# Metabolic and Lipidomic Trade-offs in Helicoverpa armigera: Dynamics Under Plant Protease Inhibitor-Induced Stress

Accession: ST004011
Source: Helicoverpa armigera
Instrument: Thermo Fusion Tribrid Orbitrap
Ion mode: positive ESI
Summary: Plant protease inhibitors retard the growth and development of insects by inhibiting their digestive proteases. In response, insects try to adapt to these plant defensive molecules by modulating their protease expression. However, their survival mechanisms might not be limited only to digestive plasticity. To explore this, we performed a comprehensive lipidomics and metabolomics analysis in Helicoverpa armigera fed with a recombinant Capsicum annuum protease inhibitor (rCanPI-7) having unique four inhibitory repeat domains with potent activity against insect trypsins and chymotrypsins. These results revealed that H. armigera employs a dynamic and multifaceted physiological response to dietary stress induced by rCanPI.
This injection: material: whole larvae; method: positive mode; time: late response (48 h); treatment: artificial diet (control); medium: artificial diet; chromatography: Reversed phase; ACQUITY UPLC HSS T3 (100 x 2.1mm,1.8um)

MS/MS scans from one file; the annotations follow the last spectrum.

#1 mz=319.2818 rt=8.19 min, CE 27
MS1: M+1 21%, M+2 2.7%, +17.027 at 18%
BIG PEAKS [50-100%]:
85.101 [C6H13+], 103.075 [C5H11O2+]
MID-SIZE PEAKS [10-50%]:
83.085 [C6H11+], 97.101 [C7H13+]
SMALL PEAKS [0-10%]:
98.856, 105.039, 124.001, 160.053, 189.088, 314.224, 315.048
#2 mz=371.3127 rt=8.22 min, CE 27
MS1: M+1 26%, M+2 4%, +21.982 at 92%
BIG PEAKS [50-100%]:
111.043 [C6H7O2+], 129.054 [C6H9O3+]
MID-SIZE PEAKS [10-50%]:
101.059 [C5H9O2+], 147.064 [C6H11O4+]
SMALL PEAKS [0-10%]:
80.059, 83.049 [C5H7O+], 91.057, 96.088, 111.116, 183.003, 238.846, 241.177 [C14H25O3+ from *C(=O)CCCCC(=O)OCC(CC)CCCC], 268.261, 285.008, 336.332, 354.342, 355.288
#3 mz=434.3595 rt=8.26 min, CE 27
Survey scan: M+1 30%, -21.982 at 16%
BIG PEAKS [50-100%]:
109.100 [C8H13+], 388.352 [C26H46NO+ (CH2O2 lost)], 393.295
MID-SIZE PEAKS [10-50%]:
81.069 [C6H9+], 83.049 [C5H7O+], 93.069 [C7H9+], 95.085 [C7H11+], 105.069 [C8H9+], 107.085 [C8H11+], 119.085 [C9H11+], 121.100 [C9H13+], 123.116 [C9H15+], 127.111 [C8H15O+], 133.100 [C10H13+], 135.116 [C10H15+], 147.116 [C11H15+], 149.131 [C11H17+], 161.131 [C12H17+], 175.146 [C13H19+], 311.292 [C20H39O2+ (C7H9NO lost)], 388.317 [C25H42NO2+ (C2H6O lost)], 434.358 [C27H48NO3+ (precursor)]
#4 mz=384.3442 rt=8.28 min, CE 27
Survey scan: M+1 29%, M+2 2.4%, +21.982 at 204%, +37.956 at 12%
BIG PEAKS [50-100%]:
338.339 [C22H44NO+ (CH2O2 lost)]
MID-SIZE PEAKS [10-50%]:
81.069 [C6H9+], 83.085 [C6H11+], 95.085 [C7H11+], 97.101 [C7H13+], 100.075 [C5H10NO+], 109.101 [C8H13+], 111.116 [C8H15+], 114.091 [C6H12NO+], 121.100 [C9H13+], 135.116 [C10H15+], 149.131 [C11H17+], 303.302 [C22H39+ (CH7NO3 lost)], 321.313 [C22H41O+ (CH5NO2 lost)], 367.355
SMALL PEAKS [0-10%]:
111.080 [C7H11O+], 123.116 [C9H15+], 125.131 [C9H17+], 128.106 [C7H14NO+], 142.121 [C8H16NO+], 163.147 [C12H19+], 177.162 [C13H21+]
#5 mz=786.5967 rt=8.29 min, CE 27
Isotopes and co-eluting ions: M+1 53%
BIG PEAKS [50-100%]:
184.072 [C5H15NO4P+]
SMALL PEAKS [0-10%]:
86.096, 119.021, 185.076, 254.265, 406.497, 439.902, 711.398, 786.599 [C44H85NO8P+ (precursor)]
#6 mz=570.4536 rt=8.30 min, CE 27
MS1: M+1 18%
BIG PEAKS [50-100%]:
89.059 [C4H9O2+], 133.085 [C6H13O3+]
MID-SIZE PEAKS [10-50%]:
177.111 [C8H17O4+], 371.224 [C16H35O9+ (C13H29N lost)]
SMALL PEAKS [0-10%]:
85.990, 159.125, 221.137 [C10H21O5+], 327.198 [C14H31O8+], 333.391, 382.373, 468.449, 549.146, 552.493
#7 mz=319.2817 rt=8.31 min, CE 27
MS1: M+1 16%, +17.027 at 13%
BIG PEAKS [50-100%]:
103.075 [C5H11O2+]
MID-SIZE PEAKS [10-50%]:
83.085 [C6H11+], 85.101 [C6H13+], 97.100 [C7H13+]
SMALL PEAKS [0-10%]:
94.936, 271.234
#8 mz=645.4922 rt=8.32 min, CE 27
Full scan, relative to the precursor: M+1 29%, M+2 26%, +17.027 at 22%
BIG PEAKS [50-100%]:
184.072 [C5H15NO4P+]
SMALL PEAKS [0-10%]:
86.096, 89.059, 111.070, 133.085, 159.065, 355.819, 373.267, 472.670
#9 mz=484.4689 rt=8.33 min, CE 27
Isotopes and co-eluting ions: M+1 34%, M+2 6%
BIG PEAKS [50-100%]:
484.470 [C30H62NO3+ (precursor)]
MID-SIZE PEAKS [10-50%]:
255.230 [C16H31O2+], 256.262 [C16H34NO+]
SMALL PEAKS [0-10%]:
227.199, 274.272 [C16H36NO2+], 284.293
#10 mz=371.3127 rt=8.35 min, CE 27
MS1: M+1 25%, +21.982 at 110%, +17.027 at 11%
BIG PEAKS [50-100%]:
111.043 [C6H7O2+], 129.054 [C6H9O3+], 147.064 [C6H11O4+]
MID-SIZE PEAKS [10-50%]:
101.059 [C5H9O2+]
SMALL PEAKS [0-10%]:
81.043, 83.049 [C5H7O+], 97.075, 145.817, 238.006, 264.326, 285.008, 286.771
#11 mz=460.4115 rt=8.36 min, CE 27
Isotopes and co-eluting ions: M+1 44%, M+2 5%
BIG PEAKS [50-100%]:
81.069 [C6H9+], 95.085 [C7H11+], 107.085 [C8H11+], 109.101 [C8H13+], 121.100 [C9H13+]
MID-SIZE PEAKS [10-50%]:
93.069 [C7H9+], 119.085 [C9H11+], 123.116 [C9H15+], 133.100 [C10H13+], 135.116 [C10H15+], 137.131 [C10H17+], 145.100 [C11H13+], 147.116 [C11H15+], 149.131 [C11H17+], 159.116 [C12H15+], 161.131 [C12H17+], 163.147 [C12H19+], 173.131 [C13H17+], 175.147 [C13H19+], 177.162 [C13H21+], 189.162 [C14H21+], 460.412 [C30H54NO2+ (precursor)]
#12 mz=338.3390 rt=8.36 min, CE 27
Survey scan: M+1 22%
BIG PEAKS [50-100%]:
83.085 [C6H11+], 95.085 [C7H11+], 97.101 [C7H13+], 135.116 [C10H15+], 303.302 [C22H39+ (H2O + NH3 lost)], 338.339 [C22H44NO+ (precursor)]
MID-SIZE PEAKS [10-50%]:
81.069 [C6H9+], 97.064 [C6H9O+], 100.075 [C5H10NO+], 107.085 [C8H11+], 109.101 [C8H13+], 111.080 [C7H11O+], 111.116 [C8H15+], 114.091 [C6H12NO+], 121.100 [C9H13+], 123.116 [C9H15+], 125.095 [C8H13O+], 128.106 [C7H14NO+], 149.131 [C11H17+ (C11H27NO lost)], 163.147 [C12H19+ (C10H25NO lost)], 256.261 [C16H34NO+ (C6H10 lost)], 321.312 [C22H41O+ (NH3 lost)]

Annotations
1 (319.2818): Ion C18H39O4+, likely [M+H]+ of C18H38O4; structure open. Class: Organooxygen compounds. (p = 0.94).
Structure candidates for C18H38O4 [M+H]+, most likely first: 1-[2-[2-(2-methoxyethoxy)ethoxy]ethoxy]undecane, CCCCCCCCCCCOCCOCCOCCOC (11%); none of these (89%)
2 (371.3127): [M+H]+ of Di(2-ethylhexyl) adipate (C22H42O4); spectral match. C(C)CCC(CC)COC(=O)CCCCC(=O)OCC(CC)CCCC. Class: Lipids and lipid-like molecules > Fatty Acyls.
3 (434.3595): The ion is C27H48NO3+.
4 (384.3442): Ion C23H46NO3+, likely [M+H]+ of C23H45NO3; structure open.
Structure candidates for C23H45NO3 [M+H]+, most likely first: 23-amino-23-oxotricosanoic acid, NC(=O)CCCCCCCCCCCCCCCCCCCCCC(=O)O (13%); none of these (87%)
5 (786.5967): Level 3: PC 36:2 | C44H84NO8P | [M+H]+.
6 (570.4536): Ion C29H64NO9+, likely [M+NH4]+ of C29H60O9; structure open. (p = 0.94).
Structure candidates for C29H60O9 [M+NH4]+, most likely first: CCCCCCCCCCCC(C)OCCOCCOCCOCCOCCOCCOCCOCCO (26%); CCCCCCCCCCCCCOCCOCCOCCOCCOCCOCCOCCOCCO (14%); CCCCCCCCCCC(CC)OCCOCCOCCOCCOCCOCCOCCOCCO (in silico) (4%); CCCCCCC(CCCCCC)OCCOCCOCCOCCOCCOCCOCCOCCO (in silico) (3%); none of these (53%)
7 (319.2817): Ion C18H39O4+, likely [M+H]+ of C18H38O4; structure open. Class: Organooxygen compounds.
Structure candidates for C18H38O4 [M+H]+, most likely first: 1-[2-[2-(2-methoxyethoxy)ethoxy]ethoxy]undecane, CCCCCCCCCCCOCCOCCOCCOC (11%); none of these (89%)
8 (645.4922): [M+H]+ of SM 30:2;O2, C35H69N2O6P. (p = 0.92)
9 (484.4689): The ion is C30H62NO3+.
10 (371.3127): Neutral formula C22H42O4 ([M+H]+); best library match Di(2-ethylhexyl) adipate, SMILES CCCCC(CC)COC(=O)CCCCC(=O)OCC(CC)CCCC. Belongs to Lipids and lipid-like molecules > Fatty Acyls.
11 (460.4115): Ion C30H54NO2+, likely [M+NH4]+ of C30H50O2; structure open.
12 (338.3390): The ion is C22H44NO+. Class: Fatty Acyls. Possibly formed in the source. (p = 1.00)
